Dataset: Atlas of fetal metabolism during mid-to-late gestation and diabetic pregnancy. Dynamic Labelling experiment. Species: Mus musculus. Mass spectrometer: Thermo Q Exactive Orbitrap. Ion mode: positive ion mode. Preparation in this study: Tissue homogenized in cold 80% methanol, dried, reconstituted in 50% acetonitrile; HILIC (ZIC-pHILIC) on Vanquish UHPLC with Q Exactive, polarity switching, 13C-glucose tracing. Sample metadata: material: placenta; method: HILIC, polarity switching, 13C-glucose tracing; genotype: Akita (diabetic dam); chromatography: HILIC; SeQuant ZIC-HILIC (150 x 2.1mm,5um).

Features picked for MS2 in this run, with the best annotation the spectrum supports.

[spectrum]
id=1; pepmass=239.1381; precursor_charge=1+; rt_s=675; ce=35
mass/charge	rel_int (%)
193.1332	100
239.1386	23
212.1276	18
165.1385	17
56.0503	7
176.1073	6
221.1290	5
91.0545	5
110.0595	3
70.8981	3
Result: Ion formula C12H19N2O3+; adduct and structure open. Confidence 0.98.
Assigned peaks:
  m/z 239.1386 C12H19N2O3+ (precursor)
  m/z 221.1290 C12H17N2O2+
  m/z 212.1276 C11H18NO3+
  m/z 193.1332 C11H17N2O+
  m/z 176.1073 C11H14NO+
  m/z 165.1385 C10H17N2+
  m/z 91.0545 C7H7+
  m/z 56.0503 C3H6N+
Possible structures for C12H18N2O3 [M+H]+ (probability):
  O=C(O)C1C2CNCC(C2)C2CCCC(=O)N21 4%
  2-amino-6-(2-formyl-5-methylpyrrol-1-yl)hexanoic acid, Cc1ccc(C=O)n1CCCCC(N)C(=O)O (in silico) 4%
  O=C(O)C1CC2(CN1)CC1(CCCC1)NC2=O 3%
  not listed 89%

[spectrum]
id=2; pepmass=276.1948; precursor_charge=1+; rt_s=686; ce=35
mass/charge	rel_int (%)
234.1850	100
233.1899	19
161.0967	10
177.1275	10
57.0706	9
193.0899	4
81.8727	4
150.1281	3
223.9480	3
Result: Ion formula C17H26NO2+; adduct and structure open. Confidence 0.93.
Assigned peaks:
  m/z 234.1850 C15H24NO+
  m/z 233.1899 C16H25O+
  m/z 177.1275 C12H17O+
  m/z 161.0967 C11H13O+
  m/z 57.0706 C4H9+
Possible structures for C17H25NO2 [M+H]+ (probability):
  CC(C)(C)c1cc(C2CC(=O)N2)cc(C(C)(C)C)c1O (in silico) 10%
  3-(3,5-ditert-butyl-2-hydroxyphenyl)prop-2-enamide, CC(C)(C)c1cc(C=CC(N)=O)c(O)c(C(C)(C)C)c1 3%
  not listed 87%

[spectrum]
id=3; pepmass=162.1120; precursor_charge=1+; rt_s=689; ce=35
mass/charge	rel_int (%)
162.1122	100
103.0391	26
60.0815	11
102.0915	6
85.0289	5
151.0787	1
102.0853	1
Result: Ion formula C7H16NO3+; adduct and structure open. Confidence 1.00.
Assigned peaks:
  m/z 162.1122 C7H16NO3+ (precursor)
  m/z 103.0391 C4H7O3+
  m/z 102.0915 C5H12NO+
  m/z 85.0289 C4H5O2+
  m/z 60.0815 C3H10N+

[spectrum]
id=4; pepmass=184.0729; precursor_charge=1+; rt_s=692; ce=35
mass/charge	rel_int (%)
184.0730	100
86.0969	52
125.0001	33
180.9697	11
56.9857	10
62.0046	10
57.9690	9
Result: Ion formula C5H15NO4P+; adduct and structure open. Likely class: Organic phosphoric acids and derivatives. Confidence 0.99.
Assigned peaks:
  m/z 184.0730 C5H15NO4P+ (precursor)
  m/z 125.0001 C2H6O4P+
  m/z 86.0969 C5H12N+

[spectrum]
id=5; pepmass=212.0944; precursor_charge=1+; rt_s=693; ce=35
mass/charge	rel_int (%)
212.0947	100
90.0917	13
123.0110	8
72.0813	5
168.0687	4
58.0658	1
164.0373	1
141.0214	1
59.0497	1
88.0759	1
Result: Ion formula C7H18NO4S+; adduct and structure open. Confidence 1.00.
Assigned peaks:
  m/z 212.0947 C7H18NO4S+ (precursor)
  m/z 168.0687 C5H14NO3S+
  m/z 164.0373 C5H10NO3S+
  m/z 141.0214 C3H9O4S+
  m/z 123.0110 C3H7O3S+
  m/z 90.0917 C4H12NO+
  m/z 88.0759 C4H10NO+
  m/z 72.0813 C4H10N+
  m/z 59.0497 C3H7O+
  m/z 58.0658 C3H8N+

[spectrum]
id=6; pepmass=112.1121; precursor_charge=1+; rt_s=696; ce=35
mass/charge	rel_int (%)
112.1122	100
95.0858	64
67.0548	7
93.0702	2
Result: Ion formula C7H14N+; adduct and structure open. Confidence 1.00.
Assigned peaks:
  m/z 112.1122 C7H14N+ (precursor)
  m/z 95.0858 C7H11+
  m/z 67.0548 C5H7+

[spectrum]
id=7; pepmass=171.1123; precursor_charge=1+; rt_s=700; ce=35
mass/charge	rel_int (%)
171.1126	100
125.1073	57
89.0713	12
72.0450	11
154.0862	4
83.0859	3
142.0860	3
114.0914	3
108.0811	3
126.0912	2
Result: Ion formula C8H15N2O2+; adduct and structure open. Confidence 0.99.
Assigned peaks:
  m/z 171.1126 C8H15N2O2+ (precursor)
  m/z 154.0862 C8H12NO2+
  m/z 142.0860 C7H12NO2+
  m/z 126.0912 C7H12NO+
  m/z 125.1073 C7H13N2+
  m/z 114.0914 C6H12NO+
  m/z 108.0811 C7H10N+
  m/z 89.0713 C3H9N2O+
  m/z 83.0859 C6H11+
  m/z 72.0450 C3H6NO+

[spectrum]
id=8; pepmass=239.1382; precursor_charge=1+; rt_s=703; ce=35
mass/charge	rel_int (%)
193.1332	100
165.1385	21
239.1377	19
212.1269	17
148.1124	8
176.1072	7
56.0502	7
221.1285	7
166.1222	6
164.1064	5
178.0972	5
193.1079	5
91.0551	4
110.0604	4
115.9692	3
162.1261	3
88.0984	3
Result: Ion formula C12H19N2O3+; adduct and structure open. Likely class: Carboxylic acids and derivatives. Confidence 0.98.
Assigned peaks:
  m/z 239.1377 C12H19N2O3+ (precursor)
  m/z 221.1285 C12H17N2O2+
  m/z 212.1269 C11H18NO3+
  m/z 193.1332 C11H17N2O+
  m/z 176.1072 C11H14NO+
  m/z 166.1222 C10H16NO+
  m/z 165.1385 C10H17N2+
  m/z 164.1064 C10H14NO+
  m/z 148.1124 C10H14N+
  m/z 110.0604 C6H8NO+
  m/z 91.0551 C7H7+
  m/z 56.0502 C3H6N+
Possible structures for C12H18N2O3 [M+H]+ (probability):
  O=C(O)C1C2CNCC(C2)C2CCCC(=O)N21 4%
  2-amino-6-(2-formyl-5-methylpyrrol-1-yl)hexanoic acid, Cc1ccc(C=O)n1CCCCC(N)C(=O)O (in silico) 4%
  O=C(O)C1CC2(CN1)CC1(CCCC1)NC2=O 3%
  not listed 89%

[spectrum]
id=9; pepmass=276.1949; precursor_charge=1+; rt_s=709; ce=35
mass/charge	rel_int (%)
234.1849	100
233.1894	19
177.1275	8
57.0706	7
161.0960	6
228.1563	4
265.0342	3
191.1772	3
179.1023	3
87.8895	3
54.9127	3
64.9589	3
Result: Ion formula C17H26NO2+; adduct and structure open. Confidence 0.93.
Assigned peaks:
  m/z 234.1849 C15H24NO+
  m/z 233.1894 C16H25O+
  m/z 177.1275 C12H17O+
  m/z 161.0960 C11H13O+
  m/z 57.0706 C4H9+
Possible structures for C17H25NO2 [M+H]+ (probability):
  CC(C)(C)c1cc(C2CC(=O)N2)cc(C(C)(C)C)c1O (in silico) 10%
  3-(3,5-ditert-butyl-2-hydroxyphenyl)prop-2-enamide, CC(C)(C)c1cc(C=CC(N)=O)c(O)c(C(C)(C)C)c1 3%
  not listed 87%

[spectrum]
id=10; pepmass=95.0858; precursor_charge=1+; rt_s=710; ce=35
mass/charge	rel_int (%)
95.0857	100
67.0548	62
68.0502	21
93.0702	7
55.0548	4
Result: Ion formula C7H11+; adduct and structure open. Confidence 0.99.
Assigned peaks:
  m/z 95.0857 C7H11+ (precursor)
  m/z 67.0548 C5H7+
  m/z 55.0548 C4H7+

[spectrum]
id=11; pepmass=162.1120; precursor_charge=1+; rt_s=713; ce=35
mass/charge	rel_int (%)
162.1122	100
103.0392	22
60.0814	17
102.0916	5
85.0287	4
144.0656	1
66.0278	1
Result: Ion formula C7H16NO3+; adduct and structure open. Confidence 1.00.
Assigned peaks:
  m/z 162.1122 C7H16NO3+ (precursor)
  m/z 103.0392 C4H7O3+
  m/z 102.0916 C5H12NO+
  m/z 85.0287 C4H5O2+
  m/z 60.0814 C3H10N+

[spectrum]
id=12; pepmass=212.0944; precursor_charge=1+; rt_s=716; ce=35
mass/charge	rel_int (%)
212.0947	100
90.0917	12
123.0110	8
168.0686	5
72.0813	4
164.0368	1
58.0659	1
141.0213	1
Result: Ion formula C7H18NO4S+; adduct and structure open. Confidence 1.00.
Assigned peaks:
  m/z 212.0947 C7H18NO4S+ (precursor)
  m/z 168.0686 C5H14NO3S+
  m/z 164.0368 C5H10NO3S+
  m/z 141.0213 C3H9O4S+
  m/z 123.0110 C3H7O3S+
  m/z 90.0917 C4H12NO+
  m/z 72.0813 C4H10N+
  m/z 58.0659 C3H8N+

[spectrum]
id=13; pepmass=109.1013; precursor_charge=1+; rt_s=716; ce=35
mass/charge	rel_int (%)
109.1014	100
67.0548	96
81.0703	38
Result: Ion formula C8H13+; adduct and structure open. Confidence 1.00.
Assigned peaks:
  m/z 109.1014 C8H13+ (precursor)
  m/z 81.0703 C6H9+
  m/z 67.0548 C5H7+

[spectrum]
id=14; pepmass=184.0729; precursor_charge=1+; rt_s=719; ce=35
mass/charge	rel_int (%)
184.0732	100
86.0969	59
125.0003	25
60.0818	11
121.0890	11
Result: Ion formula C5H15NO4P+; adduct and structure open. Confidence 1.00.
Assigned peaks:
  m/z 184.0732 C5H15NO4P+ (precursor)
  m/z 125.0003 C2H6O4P+
  m/z 86.0969 C5H12N+

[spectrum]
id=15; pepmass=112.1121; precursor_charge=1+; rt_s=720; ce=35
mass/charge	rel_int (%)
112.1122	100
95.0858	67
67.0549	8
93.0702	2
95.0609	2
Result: Ion formula C7H14N+; adduct and structure open. Confidence 1.00.
Assigned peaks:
  m/z 112.1122 C7H14N+ (precursor)
  m/z 95.0858 C7H11+
  m/z 67.0549 C5H7+

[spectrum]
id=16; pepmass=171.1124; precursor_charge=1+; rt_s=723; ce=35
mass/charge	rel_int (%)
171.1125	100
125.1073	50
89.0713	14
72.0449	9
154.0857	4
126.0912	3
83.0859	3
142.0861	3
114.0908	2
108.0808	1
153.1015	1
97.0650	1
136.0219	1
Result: Ion formula C8H15N2O2+; adduct and structure open. Confidence 0.99.
Assigned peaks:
  m/z 171.1125 C8H15N2O2+ (precursor)
  m/z 154.0857 C8H12NO2+
  m/z 142.0861 C7H12NO2+
  m/z 126.0912 C7H12NO+
  m/z 125.1073 C7H13N2+
  m/z 89.0713 C3H9N2O+
  m/z 83.0859 C6H11+
  m/z 72.0449 C3H6NO+

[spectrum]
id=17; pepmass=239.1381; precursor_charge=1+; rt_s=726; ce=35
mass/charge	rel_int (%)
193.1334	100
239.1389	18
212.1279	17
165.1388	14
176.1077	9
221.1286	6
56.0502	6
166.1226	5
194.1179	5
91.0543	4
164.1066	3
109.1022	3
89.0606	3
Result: Ion formula C12H19N2O3+; adduct and structure open. Confidence 0.98.
Assigned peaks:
  m/z 239.1389 C12H19N2O3+ (precursor)
  m/z 221.1286 C12H17N2O2+
  m/z 212.1279 C11H18NO3+
  m/z 194.1179 C11H16NO2+
  m/z 193.1334 C11H17N2O+
  m/z 176.1077 C11H14NO+
  m/z 166.1226 C10H16NO+
  m/z 165.1388 C10H17N2+
  m/z 56.0502 C3H6N+
Possible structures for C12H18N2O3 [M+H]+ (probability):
  O=C(O)C1C2CNCC(C2)C2CCCC(=O)N21 4%
  2-amino-6-(2-formyl-5-methylpyrrol-1-yl)hexanoic acid, Cc1ccc(C=O)n1CCCCC(N)C(=O)O (in silico) 4%
  O=C(O)C1CC2(CN1)CC1(CCCC1)NC2=O 3%
  not listed 89%

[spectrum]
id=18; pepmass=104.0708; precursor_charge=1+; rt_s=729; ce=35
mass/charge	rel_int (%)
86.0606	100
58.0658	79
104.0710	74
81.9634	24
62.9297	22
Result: Ion formula C4H10NO2+; adduct and structure open. Confidence 0.92.
Assigned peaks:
  m/z 104.0710 C4H10NO2+ (precursor)
  m/z 86.0606 C4H8NO+
  m/z 58.0658 C3H8N+

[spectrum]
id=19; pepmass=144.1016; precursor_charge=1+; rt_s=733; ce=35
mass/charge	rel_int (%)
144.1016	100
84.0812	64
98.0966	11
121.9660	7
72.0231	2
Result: Ion formula C7H14NO2+; adduct and structure open. Confidence 0.99.
Assigned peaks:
  m/z 144.1016 C7H14NO2+ (precursor)
  m/z 98.0966 C6H12N+
  m/z 84.0812 C5H10N+

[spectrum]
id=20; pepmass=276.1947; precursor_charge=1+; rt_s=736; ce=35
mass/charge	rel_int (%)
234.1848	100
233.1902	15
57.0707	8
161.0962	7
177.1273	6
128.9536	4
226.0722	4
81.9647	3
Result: Ion formula C17H26NO2+; adduct and structure open. Confidence 0.93.
Assigned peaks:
  m/z 234.1848 C15H24NO+
  m/z 233.1902 C16H25O+
  m/z 177.1273 C12H17O+
  m/z 161.0962 C11H13O+
  m/z 57.0707 C4H9+
Possible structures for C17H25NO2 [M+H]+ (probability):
  CC(C)(C)c1cc(C2CC(=O)N2)cc(C(C)(C)C)c1O (in silico) 10%
  3-(3,5-ditert-butyl-2-hydroxyphenyl)prop-2-enamide, CC(C)(C)c1cc(C=CC(N)=O)c(O)c(C(C)(C)C)c1 3%
  not listed 87%
